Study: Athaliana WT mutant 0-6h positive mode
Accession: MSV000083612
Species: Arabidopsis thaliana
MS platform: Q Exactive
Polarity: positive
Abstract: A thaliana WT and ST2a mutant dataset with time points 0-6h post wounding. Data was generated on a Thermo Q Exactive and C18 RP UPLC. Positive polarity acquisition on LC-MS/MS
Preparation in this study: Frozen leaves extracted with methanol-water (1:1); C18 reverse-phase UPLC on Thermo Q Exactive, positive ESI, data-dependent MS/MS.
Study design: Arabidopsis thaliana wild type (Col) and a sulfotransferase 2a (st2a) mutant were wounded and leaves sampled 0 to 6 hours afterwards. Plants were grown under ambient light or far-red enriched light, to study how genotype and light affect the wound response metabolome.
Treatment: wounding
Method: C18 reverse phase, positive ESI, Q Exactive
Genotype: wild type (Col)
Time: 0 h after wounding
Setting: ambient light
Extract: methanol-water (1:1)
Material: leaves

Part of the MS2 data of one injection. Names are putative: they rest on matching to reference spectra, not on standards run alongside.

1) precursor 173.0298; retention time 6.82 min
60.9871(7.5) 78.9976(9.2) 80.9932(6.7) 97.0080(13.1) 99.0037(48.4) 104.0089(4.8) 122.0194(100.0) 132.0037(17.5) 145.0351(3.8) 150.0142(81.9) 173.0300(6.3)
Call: No annotation.

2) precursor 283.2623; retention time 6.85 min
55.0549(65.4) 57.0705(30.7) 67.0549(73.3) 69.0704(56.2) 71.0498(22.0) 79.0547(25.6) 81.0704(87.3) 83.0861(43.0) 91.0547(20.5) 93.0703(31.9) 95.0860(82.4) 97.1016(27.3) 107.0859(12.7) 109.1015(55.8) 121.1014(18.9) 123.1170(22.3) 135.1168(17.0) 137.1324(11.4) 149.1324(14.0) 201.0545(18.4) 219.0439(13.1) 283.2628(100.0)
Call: Likely formula C18H34O2 ([M+H]+, ion C18H35O2+).
Peak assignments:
- 55.0549 C4H7+
- 57.0705 C4H9+
- 67.0549 C5H7+
- 69.0704 C5H9+
- 71.0498 C4H7O+
- 79.0547 C6H7+
- 81.0704 C6H9+
- 83.0861 C6H11+
- 91.0547 C7H7+
- 93.0703 C7H9+
- 95.0860 C7H11+
- 97.1016 C7H13+
- 107.0859 C8H11+
- 109.1015 C8H13+
- 121.1014 C9H13+
- 123.1170 C9H15+
- 135.1168 C10H15+
- 137.1324 C10H17+
- 149.1324 C11H17+
- 283.2628 C18H35O2+ (precursor)

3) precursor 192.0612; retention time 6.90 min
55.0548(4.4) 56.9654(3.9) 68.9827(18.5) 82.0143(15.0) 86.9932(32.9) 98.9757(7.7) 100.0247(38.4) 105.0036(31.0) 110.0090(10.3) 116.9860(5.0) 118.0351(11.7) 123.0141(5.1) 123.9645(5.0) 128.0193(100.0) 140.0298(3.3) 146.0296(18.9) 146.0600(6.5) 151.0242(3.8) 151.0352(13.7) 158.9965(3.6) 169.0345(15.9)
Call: Unassigned.

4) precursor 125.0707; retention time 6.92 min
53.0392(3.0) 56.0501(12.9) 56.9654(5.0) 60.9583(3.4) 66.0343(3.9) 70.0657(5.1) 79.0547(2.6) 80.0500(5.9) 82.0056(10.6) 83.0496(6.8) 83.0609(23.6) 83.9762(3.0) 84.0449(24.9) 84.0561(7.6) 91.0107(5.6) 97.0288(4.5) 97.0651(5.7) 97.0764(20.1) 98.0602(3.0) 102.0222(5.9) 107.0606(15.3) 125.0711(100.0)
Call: Ion formula C6H9N2O+; adduct and structure open.
Peak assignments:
- 53.0392 C4H5+ (C2H4N2O lost)
- 56.0501 C3H6N+ (C3H3NO lost)
- 66.0343 C4H4N+ (C2H5NO lost)
- 70.0657 C4H8N+ (C2HNO lost)
- 80.0500 C5H6N+ (CH3NO lost)
- 83.0496 C5H7O+ (CH2N2 lost)
- 83.0609 C4H7N2+ (C2H2O lost)
- 84.0449 C4H6NO+ (C2H3N lost)
- 97.0764 C5H9N2+ (CO lost)
- 98.0602 C5H8NO+ (HCN lost)
- 107.0606 C6H7N2+ (H2O lost)
- 125.0711 C6H9N2O+ (precursor)

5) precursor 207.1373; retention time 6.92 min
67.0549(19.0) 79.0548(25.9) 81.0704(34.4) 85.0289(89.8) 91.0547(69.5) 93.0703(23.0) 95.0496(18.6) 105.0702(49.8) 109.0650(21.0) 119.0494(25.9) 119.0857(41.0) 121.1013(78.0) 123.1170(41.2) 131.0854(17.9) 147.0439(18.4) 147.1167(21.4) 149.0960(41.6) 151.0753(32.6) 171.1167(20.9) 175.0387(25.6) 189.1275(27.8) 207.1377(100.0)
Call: Ion formula C13H19O2+; adduct and structure open.
Peak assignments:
- 67.0549 C5H7+
- 79.0548 C6H7+
- 81.0704 C6H9+
- 85.0289 C4H5O2+
- 91.0547 C7H7+
- 93.0703 C7H9+
- 95.0496 C6H7O+
- 105.0702 C8H9+
- 109.0650 C7H9O+ (C6H10O lost)
- 119.0494 C8H7O+ (C5H12O lost)
- 119.0857 C9H11+ (C4H8O2 lost)
- 121.1013 C9H13+ (C4H6O2 lost)
- 123.1170 C9H15+ (C4H4O2 lost)
- 131.0854 C10H11+ (C3H8O2 lost)
- 147.1167 C11H15+ (C2H4O2 lost)
- 149.0960 C10H13O+ (C3H6O lost)
- 151.0753 C9H11O2+ (C4H8 lost)
- 171.1167 C13H15+ (2 H2O lost)
- 189.1275 C13H17O+ (H2O lost)
- 207.1377 C13H19O2+ (precursor)

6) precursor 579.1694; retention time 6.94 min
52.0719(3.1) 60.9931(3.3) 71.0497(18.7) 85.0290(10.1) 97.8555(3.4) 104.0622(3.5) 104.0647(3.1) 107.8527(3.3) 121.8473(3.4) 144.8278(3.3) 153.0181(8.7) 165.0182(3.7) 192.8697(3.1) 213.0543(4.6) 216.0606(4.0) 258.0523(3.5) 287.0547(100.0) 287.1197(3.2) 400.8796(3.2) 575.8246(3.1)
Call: Kaempferitrin, CC1OC(Oc2cc(O)c3c(=O)c(OC4OC(C)C(O)C(O)C4O)c(-c4ccc(O)cc4)oc3c2)C(O)C(O)C1O or a close isomer (C27H30O14, [M+H]+).
Chance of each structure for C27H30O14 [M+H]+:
- Kaempferitrin, CC1OC(Oc2cc(O)c3c(=O)c(OC4OC(C)C(O)C(O)C4O)c(-c4ccc(O)cc4)oc3c2)C(O)C(O)C1O (0.35)
- CC1OC(OC2C(O)C(C)OC(Oc3c(-c4ccc(O)cc4)oc4cc(O)cc(O)c4c3=O)C2O)C(O)C(O)C1O (0.07)
- something else (0.58)
Peak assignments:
- 71.0497 C4H7O+
- 85.0290 C4H5O2+
- 153.0181 C7H5O4+
- 213.0543 C13H9O3+
- 287.0547 C15H11O6+

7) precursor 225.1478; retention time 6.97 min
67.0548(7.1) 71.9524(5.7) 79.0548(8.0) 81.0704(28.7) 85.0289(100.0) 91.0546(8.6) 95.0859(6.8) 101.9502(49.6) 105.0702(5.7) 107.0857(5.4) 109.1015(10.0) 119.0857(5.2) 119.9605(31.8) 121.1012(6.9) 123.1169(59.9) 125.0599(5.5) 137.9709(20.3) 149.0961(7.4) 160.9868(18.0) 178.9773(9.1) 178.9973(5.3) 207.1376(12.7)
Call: Likely formula C13H20O3 ([M+H]+, ion C13H21O3+).
Peak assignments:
- 67.0548 C5H7+
- 79.0548 C6H7+
- 81.0704 C6H9+
- 85.0289 C4H5O2+
- 91.0546 C7H7+
- 95.0859 C7H11+
- 105.0702 C8H9+
- 107.0857 C8H11+
- 109.1015 C8H13+
- 119.0857 C9H11+
- 121.1012 C9H13+
- 123.1169 C9H15+
- 125.0599 C7H9O2+
- 149.0961 C10H13O+ (C3H8O2 lost)
- 207.1376 C13H19O2+ (H2O lost)

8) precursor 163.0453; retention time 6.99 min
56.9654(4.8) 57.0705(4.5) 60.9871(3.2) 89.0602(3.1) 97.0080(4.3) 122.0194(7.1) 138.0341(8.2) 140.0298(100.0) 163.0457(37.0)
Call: Unknown.

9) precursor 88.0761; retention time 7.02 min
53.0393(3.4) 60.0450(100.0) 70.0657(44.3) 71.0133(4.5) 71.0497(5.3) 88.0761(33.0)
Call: Likely formula C4H9NO ([M+H]+, ion C4H10NO+).
Chance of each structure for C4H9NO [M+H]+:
- N-ethylacetamide, CCNC(C)=O (0.40)
- 3-methylazetidin-2-ol, CC1CNC1O (0.06)
- 1-methylazetidin-2-ol, CN1CCC1O (0.06)
- 2-methylazetidin-2-ol, CC1(O)CCN1 (0.04)
- something else (0.44)
Peak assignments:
- 60.0450 C2H6NO+ (C2H4 lost)
- 70.0657 C4H8N+ (H2O lost)
- 71.0497 C4H7O+ (NH3 lost)
- 88.0761 C4H10NO+ (precursor)

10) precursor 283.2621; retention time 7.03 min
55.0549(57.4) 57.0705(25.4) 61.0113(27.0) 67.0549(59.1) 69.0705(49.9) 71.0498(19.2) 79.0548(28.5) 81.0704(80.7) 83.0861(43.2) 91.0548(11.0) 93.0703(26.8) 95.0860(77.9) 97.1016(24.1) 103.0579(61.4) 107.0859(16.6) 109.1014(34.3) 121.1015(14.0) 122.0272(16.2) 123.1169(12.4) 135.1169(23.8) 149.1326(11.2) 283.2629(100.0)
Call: Ion formula C18H35O2+; adduct and structure open.
Peak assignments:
- 55.0549 C4H7+
- 57.0705 C4H9+
- 67.0549 C5H7+
- 69.0705 C5H9+
- 71.0498 C4H7O+
- 79.0548 C6H7+
- 81.0704 C6H9+
- 83.0861 C6H11+
- 91.0548 C7H7+
- 93.0703 C7H9+
- 95.0860 C7H11+
- 97.1016 C7H13+
- 107.0859 C8H11+
- 109.1014 C8H13+
- 121.1015 C9H13+
- 123.1169 C9H15+
- 135.1169 C10H15+
- 149.1326 C11H17+
- 283.2629 C18H35O2+ (precursor)

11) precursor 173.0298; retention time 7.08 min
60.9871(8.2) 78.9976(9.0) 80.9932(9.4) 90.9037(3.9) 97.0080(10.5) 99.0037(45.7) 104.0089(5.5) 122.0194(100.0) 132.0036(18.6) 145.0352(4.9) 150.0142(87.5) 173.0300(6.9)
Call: No annotation.

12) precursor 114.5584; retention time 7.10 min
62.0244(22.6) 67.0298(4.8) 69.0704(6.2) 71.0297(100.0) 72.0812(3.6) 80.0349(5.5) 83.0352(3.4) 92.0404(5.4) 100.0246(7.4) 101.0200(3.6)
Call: No annotation.

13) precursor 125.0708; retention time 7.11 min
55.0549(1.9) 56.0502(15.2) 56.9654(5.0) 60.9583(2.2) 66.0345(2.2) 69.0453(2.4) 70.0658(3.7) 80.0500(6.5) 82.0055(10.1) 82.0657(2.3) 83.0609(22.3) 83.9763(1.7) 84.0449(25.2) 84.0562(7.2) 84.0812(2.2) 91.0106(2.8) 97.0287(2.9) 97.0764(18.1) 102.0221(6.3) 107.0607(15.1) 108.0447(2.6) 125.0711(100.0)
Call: Ion formula C6H9N2O+; adduct and structure open.
Peak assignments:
- 55.0549 C4H7+ (C2H2N2O lost)
- 56.0502 C3H6N+ (C3H3NO lost)
- 66.0345 C4H4N+ (C2H5NO lost)
- 69.0453 C3H5N2+ (C3H4O lost)
- 70.0658 C4H8N+ (C2HNO lost)
- 80.0500 C5H6N+ (CH3NO lost)
- 82.0657 C5H8N+ (HNCO lost)
- 83.0609 C4H7N2+ (C2H2O lost)
- 84.0449 C4H6NO+ (C2H3N lost)
- 97.0764 C5H9N2+ (CO lost)
- 107.0607 C6H7N2+ (H2O lost)
- 108.0447 C6H6NO+ (NH3 lost)
- 125.0711 C6H9N2O+ (precursor)

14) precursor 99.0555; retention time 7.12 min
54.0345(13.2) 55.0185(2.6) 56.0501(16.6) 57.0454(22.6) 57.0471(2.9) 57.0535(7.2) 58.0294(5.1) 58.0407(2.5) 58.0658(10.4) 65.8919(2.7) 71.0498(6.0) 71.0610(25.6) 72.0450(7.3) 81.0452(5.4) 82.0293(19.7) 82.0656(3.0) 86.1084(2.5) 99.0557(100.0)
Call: Ion formula C4H7N2O+; adduct and structure open.
Peak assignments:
- 54.0345 C3H4N+ (CH3NO lost)
- 55.0185 C3H3O+ (CH4N2 lost)
- 56.0501 C3H6N+ (HNCO lost)
- 57.0454 C2H5N2+ (C2H2O lost)
- 58.0294 C2H4NO+ (C2H3N lost)
- 71.0610 C3H7N2+ (CO lost)
- 72.0450 C3H6NO+ (HCN lost)
- 81.0452 C4H5N2+ (H2O lost)
- 82.0293 C4H4NO+ (NH3 lost)
- 99.0557 C4H7N2O+ (precursor)

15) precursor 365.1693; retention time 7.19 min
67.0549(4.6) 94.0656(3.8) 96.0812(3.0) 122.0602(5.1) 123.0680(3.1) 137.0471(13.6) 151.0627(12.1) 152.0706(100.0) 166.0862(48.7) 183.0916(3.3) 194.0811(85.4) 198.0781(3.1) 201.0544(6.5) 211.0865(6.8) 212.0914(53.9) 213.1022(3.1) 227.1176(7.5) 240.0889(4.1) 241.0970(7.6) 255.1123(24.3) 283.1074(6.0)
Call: Unassigned.

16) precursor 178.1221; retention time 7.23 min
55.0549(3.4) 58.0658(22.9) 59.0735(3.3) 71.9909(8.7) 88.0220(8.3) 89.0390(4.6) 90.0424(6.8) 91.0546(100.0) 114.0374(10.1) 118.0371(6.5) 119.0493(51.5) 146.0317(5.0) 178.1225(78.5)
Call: Ion formula C11H16NO+; adduct and structure open.
Chance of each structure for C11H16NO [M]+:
- trimethyl-(2-oxo-1-phenylethyl)azanium, C[N+](C)(C)C(C=O)c1ccccc1 (0.09)
- (4-formylphenyl)methyl-trimethylazanium, C[N+](C)(C)Cc1ccc(C=O)cc1 (0.09)
- trimethyl(phenacyl)azanium, C[N+](C)(C)CC(=O)c1ccccc1 (0.07)
- something else (0.75)
Peak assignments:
- 58.0658 C3H8N+
- 89.0390 C7H5+ (C4H11NO lost)
- 91.0546 C7H7+ (C4H9NO lost)
- 119.0493 C8H7O+ (C3H9N lost)
- 178.1225 C11H16NO+ (precursor)

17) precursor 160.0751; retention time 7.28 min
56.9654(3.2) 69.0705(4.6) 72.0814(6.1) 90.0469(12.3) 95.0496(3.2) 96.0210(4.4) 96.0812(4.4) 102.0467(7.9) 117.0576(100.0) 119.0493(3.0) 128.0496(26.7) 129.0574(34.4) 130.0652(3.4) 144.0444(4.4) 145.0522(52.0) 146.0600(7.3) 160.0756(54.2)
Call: Ion formula C10H10NO+; adduct and structure open. May be an in-source fragment.
Peak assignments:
- 90.0469 C7H6+•
- 117.0576 C8H7N+•
- 128.0496 C9H6N+ (CH4O lost)
- 129.0574 C9H7N+•
- 144.0444 C9H6NO+ (CH4 lost)
- 145.0522 C9H7NO+•
- 146.0600 C9H8NO+ (CH2 lost)
- 160.0756 C10H10NO+ (precursor)

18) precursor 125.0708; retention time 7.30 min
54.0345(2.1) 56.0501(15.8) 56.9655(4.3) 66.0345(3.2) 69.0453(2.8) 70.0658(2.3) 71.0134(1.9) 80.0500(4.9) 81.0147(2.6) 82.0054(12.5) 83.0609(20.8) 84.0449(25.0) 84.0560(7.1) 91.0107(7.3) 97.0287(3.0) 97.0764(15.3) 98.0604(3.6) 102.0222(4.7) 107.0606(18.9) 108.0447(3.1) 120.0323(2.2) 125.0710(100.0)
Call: Ion formula C6H9N2O+; adduct and structure open.
Peak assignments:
- 54.0345 C3H4N+ (C3H5NO lost)
- 56.0501 C3H6N+ (C3H3NO lost)
- 66.0345 C4H4N+ (C2H5NO lost)
- 69.0453 C3H5N2+ (C3H4O lost)
- 70.0658 C4H8N+ (C2HNO lost)
- 80.0500 C5H6N+ (CH3NO lost)
- 83.0609 C4H7N2+ (C2H2O lost)
- 84.0449 C4H6NO+ (C2H3N lost)
- 97.0764 C5H9N2+ (CO lost)
- 98.0604 C5H8NO+ (HCN lost)
- 107.0606 C6H7N2+ (H2O lost)
- 108.0447 C6H6NO+ (NH3 lost)
- 125.0710 C6H9N2O+ (precursor)

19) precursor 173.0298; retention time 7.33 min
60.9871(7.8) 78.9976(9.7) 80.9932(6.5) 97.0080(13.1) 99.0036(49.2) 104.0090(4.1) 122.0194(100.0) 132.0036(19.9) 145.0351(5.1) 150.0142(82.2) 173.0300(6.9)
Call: No confident match or formula.

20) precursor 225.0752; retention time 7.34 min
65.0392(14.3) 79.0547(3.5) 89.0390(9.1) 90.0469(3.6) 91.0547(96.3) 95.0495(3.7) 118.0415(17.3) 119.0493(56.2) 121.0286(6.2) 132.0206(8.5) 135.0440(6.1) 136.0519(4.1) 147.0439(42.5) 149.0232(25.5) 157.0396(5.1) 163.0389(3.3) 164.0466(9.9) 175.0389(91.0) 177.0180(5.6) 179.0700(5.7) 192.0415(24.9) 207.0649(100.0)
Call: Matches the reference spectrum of Sinapic acid. Formula C11H12O5, ion [M+H]+, structure COc1cc(C=CC(=O)O)cc(OC)c1O.
Peak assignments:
- 65.0392 C5H5+
- 79.0547 C6H7+
- 89.0390 C7H5+
- 91.0547 C7H7+ benzyl/tropylium
- 95.0495 C6H7O+
- 118.0415 C8H6O+•
- 119.0493 C8H7O+
- 121.0286 C7H5O2+
- 135.0440 C8H7O2+ (C3H6O3 lost)
- 147.0439 C9H7O2+ coumaroyl acylium
- 149.0232 C8H5O3+ (C3H8O2 lost)
- 163.0389 C9H7O3+ caffeoyl acylium
- 175.0389 C10H7O3+ (CH6O2 lost)
- 177.0180 C9H5O4+ (C2H8O lost)
- 179.0700 C10H11O3+ (CH2O2 lost)
- 192.0415 C10H8O4+•
- 207.0649 C11H11O4+ (H2O lost)

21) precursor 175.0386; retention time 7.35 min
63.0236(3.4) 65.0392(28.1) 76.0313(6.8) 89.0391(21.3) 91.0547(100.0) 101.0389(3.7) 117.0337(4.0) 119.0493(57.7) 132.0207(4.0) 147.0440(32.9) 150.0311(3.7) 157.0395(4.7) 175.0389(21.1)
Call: Ion formula C10H7O3+; adduct and structure open. May be an in-source fragment.
Peak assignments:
- 89.0391 C7H5+ (C3H2O3 lost)
- 91.0547 C7H7+ (C3O3 lost)
- 117.0337 C8H5O+ (C2H2O2 lost)
- 119.0493 C8H7O+ (C2O2 lost)
- 147.0440 C9H7O2+ (CO lost)
- 175.0389 C10H7O3+ (precursor)

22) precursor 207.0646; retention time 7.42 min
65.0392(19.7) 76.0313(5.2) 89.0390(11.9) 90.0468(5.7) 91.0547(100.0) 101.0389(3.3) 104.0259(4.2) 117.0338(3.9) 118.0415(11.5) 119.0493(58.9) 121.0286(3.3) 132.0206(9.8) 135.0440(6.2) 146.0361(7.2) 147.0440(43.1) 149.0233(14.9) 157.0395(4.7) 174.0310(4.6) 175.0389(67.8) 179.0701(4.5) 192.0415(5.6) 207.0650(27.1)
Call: Ion formula C11H11O4+; adduct and structure open.
Peak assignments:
- 65.0392 C5H5+
- 89.0390 C7H5+
- 91.0547 C7H7+
- 118.0415 C8H6O+•
- 119.0493 C8H7O+ (C3H4O3 lost)
- 135.0440 C8H7O2+ (C3H4O2 lost)
- 147.0440 C9H7O2+ (C2H4O2 lost)
- 149.0233 C8H5O3+ (C3H6O lost)
- 175.0389 C10H7O3+ (CH4O lost)
- 179.0701 C10H11O3+ (CO lost)
- 207.0650 C11H11O4+ (precursor)

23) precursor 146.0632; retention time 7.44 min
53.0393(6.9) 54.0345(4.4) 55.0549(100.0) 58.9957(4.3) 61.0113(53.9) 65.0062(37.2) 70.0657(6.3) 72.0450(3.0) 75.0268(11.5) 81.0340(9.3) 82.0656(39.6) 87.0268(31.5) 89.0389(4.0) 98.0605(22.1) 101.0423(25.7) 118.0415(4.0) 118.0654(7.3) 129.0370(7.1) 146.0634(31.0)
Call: Ion formula C6H12NOS+; adduct and structure open.
Peak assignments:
- 53.0393 C4H5+ (C2H7NOS lost)
- 54.0345 C3H4N+ (C3H8OS lost)
- 55.0549 C4H7+ (C2H5NOS lost)
- 58.9957 C2H3S+ (C4H9NO lost)
- 61.0113 C2H5S+ (C4H7NO lost)
- 65.0062 CH5OS+ (C5H7N lost)
- 70.0657 C4H8N+ (C2H4OS lost)
- 75.0268 C3H7S+ (C3H5NO lost)
- 81.0340 C5H5O+ (CH7NS lost)
- 82.0656 C5H8N+ (CH4OS lost)
- 87.0268 C4H7S+ (C2H5NO lost)
- 98.0605 C5H8NO+ (CH4S lost)
- 101.0423 C5H9S+ (CH3NO lost)
- 129.0370 C6H9OS+ (NH3 lost)
- 146.0634 C6H12NOS+ (precursor)

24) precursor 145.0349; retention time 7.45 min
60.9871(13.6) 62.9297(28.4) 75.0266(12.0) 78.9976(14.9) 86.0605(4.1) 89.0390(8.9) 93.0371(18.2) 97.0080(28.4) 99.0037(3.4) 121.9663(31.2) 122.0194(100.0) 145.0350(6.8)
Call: Not annotated.

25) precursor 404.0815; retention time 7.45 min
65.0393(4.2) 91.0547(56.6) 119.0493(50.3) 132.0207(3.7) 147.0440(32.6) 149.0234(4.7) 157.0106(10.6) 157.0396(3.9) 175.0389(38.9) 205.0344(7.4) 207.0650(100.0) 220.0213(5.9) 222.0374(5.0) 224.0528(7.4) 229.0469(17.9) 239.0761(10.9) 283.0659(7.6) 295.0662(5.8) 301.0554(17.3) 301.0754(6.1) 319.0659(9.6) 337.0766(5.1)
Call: No confident match or formula.
